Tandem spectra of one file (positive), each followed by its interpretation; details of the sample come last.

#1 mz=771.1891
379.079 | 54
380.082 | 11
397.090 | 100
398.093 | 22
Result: Ion formula C38H36NaO16+; adduct and structure open. (p = 0.97). It comes off at 258 s.

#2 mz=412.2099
131.085 | 2 (C10H11+)
182.079 | 35 (C7H13NNaO3+)
183.080 | 2
253.119 | 3 (C15H18NaO2+)
271.132 | 2 (C17H19O3+)
326.041 | 2
410.161 | 2
412.211 | 100 (C22H31NNaO5+ precursor)
Result: Likely formula C22H31NO5 ([M+Na]+, ion C22H31NNaO5+). (p = 0.95). It comes off at 266 s.
Chance of each structure for C22H31NO5 [M+Na]+: Purpuride C, CC(=O)NC(C(=O)OC1CCC(C)(C)C2CC=C3C(=O)OC=C3C12C)C(C)C 0.34; something else 0.66

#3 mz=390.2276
131.085 | 98 (C10H11+)
133.028 | 100 (C8H5O2+)
143.086 | 12 (C11H11+)
145.101 | 47 (C11H13+)
149.060 | 16 (C9H9O2+)
159.079 | 14 (C11H11O+)
161.060 | 47 (C10H9O2+)
163.039 | 13 (C9H7O3+)
175.075 | 13 (C11H11O2+)
213.126 | 12 (C15H17O+)
231.139 | 50
290.043 | 14
305.066 | 16
376.260 | 56
Result: Ion formula C22H32NO5+; adduct and structure open. (p = 1.00). It comes off at 267 s.

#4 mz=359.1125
257.044 | 5 (C14H9O5+)
261.041 | 5
274.048 | 10
275.054 | 9 (C14H11O6+ (C5H8O lost))
289.071 | 6 (C15H13O6+ (C4H6O lost))
291.049 | 5 (C14H11O7+ (C5H8 lost))
301.070 | 12 (C16H13O6+ (C3H6O lost))
303.050 | 43 (C15H11O7+ (C4H8 lost))
304.054 | 7
317.066 | 18 (C16H13O7+ (C3H6 lost))
318.069 | 4
327.087 | 8 (C18H15O6+ (CH4O lost))
357.134 | 5
359.112 | 100 (C19H19O7+ precursor)
Result: Likely formula C19H18O7 ([M+H]+, ion C19H19O7+). (p = 0.98). It comes off at 271 s.

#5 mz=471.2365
119.085 | 5 (C9H11+)
133.101 | 5 (C10H13+)
145.100 | 6 (C11H13+)
163.039 | 100 (C9H7O3+)
164.043 | 12
187.148 | 30 (C14H19+)
189.164 | 11 (C14H21+)
313.105 | 5 (C18H17O5+)
341.104 | 7
343.116 | 7 (C19H19O6+)
351.194 | 9 (C23H27O3+)
369.207 | 14 (C23H29O4+)
393.097 | 6
471.236 | 18 (C27H35O7+ precursor)
Result: Ion formula C27H35O7+; adduct and structure open. Likely class: Benzofurans. (p = 0.99). It comes off at 274 s.

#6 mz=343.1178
229.048 | 7 (C13H9O4+)
257.045 | 33 (C14H9O5+ (C5H10O lost))
259.057 | 15
271.060 | 9 (C15H11O5+ (C4H8O lost))
275.055 | 41 (C14H11O6+ (C5H8 lost))
287.056 | 88 (C15H11O6+ (C4H8 lost))
288.058 | 12
301.071 | 35 (C16H13O6+ (C3H6 lost))
311.090 | 14 (C18H15O5+ (CH4O lost))
313.071 | 21 (C17H13O6+ (C2H6 lost))
313.108 | 22
326.079 | 30
341.102 | 10
343.117 | 100 (C19H19O6+ precursor)
Result: Ion formula C19H19O6+; adduct and structure open. (p = 1.00). It comes off at 275 s.

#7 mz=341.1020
229.049 | 10 (C13H9O4+)
257.045 | 88 (C14H9O5+ (C5H8O lost))
258.048 | 12
271.061 | 31 (C15H11O5+ (C4H6O lost))
272.064 | 4
287.056 | 6 (C15H11O6+ (C4H6 lost))
298.084 | 8
313.108 | 78 (C18H17O5+ (CO lost))
314.111 | 16
326.079 | 100 (C18H14O6+•)
327.082 | 19
341.103 | 30 (C19H17O6+ precursor)
Result: Ion formula C19H17O6+; adduct and structure open. (p = 1.00). It comes off at 278 s.

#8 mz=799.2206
343.118 | 100 (C19H19O6+)
344.122 | 25
373.128 | 10 (C20H21O7+)
411.106 | 25
412.110 | 7
Result: Likely formula C20H20O8 ([2M+Na]+, ion C40H40NaO16+). Another ion of the same compound would help confirm this. (p = 0.92). It comes off at 284 s.

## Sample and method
Organism or sample type: Penicillium janczewskii
Mass spectrometer: impact HD
Preparation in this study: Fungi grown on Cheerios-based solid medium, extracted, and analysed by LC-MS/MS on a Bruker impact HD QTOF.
Medium: Cheerios-based medium
Material: fungal culture extract
Study: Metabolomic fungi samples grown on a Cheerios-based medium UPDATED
